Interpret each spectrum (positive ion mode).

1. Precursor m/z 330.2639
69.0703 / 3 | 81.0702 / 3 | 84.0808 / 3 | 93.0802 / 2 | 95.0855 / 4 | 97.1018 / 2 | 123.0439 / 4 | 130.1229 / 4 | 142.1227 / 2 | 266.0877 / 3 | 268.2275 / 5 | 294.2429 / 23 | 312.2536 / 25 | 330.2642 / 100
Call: Composition C18H36NO4+; not identified further. Retention 182 s.
Annotated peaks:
m/z 330.2642 C18H36NO4+ precursor
m/z 312.2536 C18H34NO3+ (loss of H2O)
m/z 294.2429 C18H32NO2+ (loss of 2 H2O)
m/z 268.2275 C16H30NO2+ (loss of C2H6O2)
m/z 142.1227 C8H16NO+
m/z 130.1229 C7H16NO+
m/z 123.0439 C7H7O2+
m/z 97.1018 C7H13+
m/z 95.0855 C7H11+
m/z 84.0808 C5H10N+
m/z 81.0702 C6H9+
m/z 69.0703 C5H9+

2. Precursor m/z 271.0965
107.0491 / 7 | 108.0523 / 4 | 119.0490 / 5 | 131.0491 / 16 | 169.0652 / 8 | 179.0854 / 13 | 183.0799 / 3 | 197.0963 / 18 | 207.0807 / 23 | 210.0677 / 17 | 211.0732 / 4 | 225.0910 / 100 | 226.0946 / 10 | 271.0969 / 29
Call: C16H15O4+; most likely C16H14O4 as [M+H]+. No structure assigned. Retention 183 s.
Annotated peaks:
m/z 271.0969 C16H15O4+ precursor
m/z 225.0910 C15H13O2+ (loss of CH2O2)
m/z 210.0677 C14H10O2+•
m/z 207.0807 C15H11O+ (loss of CH2O2 + H2O)
m/z 197.0963 C14H13O+ (loss of C2H2O3)
m/z 179.0854 C14H11+ (loss of C2H4O4)
m/z 169.0652 C12H9O+
m/z 131.0491 C9H7O+
m/z 119.0490 C8H7O+
m/z 107.0491 C7H7O+
Candidates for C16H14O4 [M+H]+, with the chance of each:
2-(6-hydroxy-9H-xanthen-3-yl)propanoic acid, CC(C(=O)O)c1ccc2c(c1)Oc1cc(O)ccc1C2 15%
O=C(O)Cc1cc(O)cc(C=Cc2ccc(O)cc2)c1 8%
2-[3-(3-hydroxybenzoyl)phenyl]propanoic acid, CC(C(=O)O)c1cccc(C(=O)c2cccc(O)c2)c1 3%
other 74%

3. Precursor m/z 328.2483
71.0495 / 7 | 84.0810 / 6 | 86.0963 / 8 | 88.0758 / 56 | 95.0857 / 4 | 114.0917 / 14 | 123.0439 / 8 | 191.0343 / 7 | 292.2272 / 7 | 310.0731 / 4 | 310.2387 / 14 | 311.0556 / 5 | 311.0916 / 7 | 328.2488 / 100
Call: Composition C18H34NO4+; not identified further. Retention 183 s.
Annotated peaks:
m/z 328.2488 C18H34NO4+ precursor
m/z 310.2387 C18H32NO3+ (loss of H2O)
m/z 292.2272 C18H30NO2+ (loss of 2 H2O)
m/z 123.0439 C7H7O2+
m/z 114.0917 C6H12NO+
m/z 95.0857 C7H11+
m/z 88.0758 C4H10NO+
m/z 86.0963 C5H12N+
m/z 84.0810 C5H10N+
m/z 71.0495 C4H7O+

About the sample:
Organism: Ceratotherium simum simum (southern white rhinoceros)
Mass spectrometer: Q Exactive
Preparation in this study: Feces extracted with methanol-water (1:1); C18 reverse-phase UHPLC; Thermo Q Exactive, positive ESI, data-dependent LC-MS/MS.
This injection: extract: methanol-water (1:1); method: C18 reverse phase, positive ESI, Q Exactive; material: feces; latitude and longitude as deposited: 32.88 N, 117.23 W; sex: female; setting: zoo; health: healthy
Title: SD Zoo - Rhino fecal samples 2019
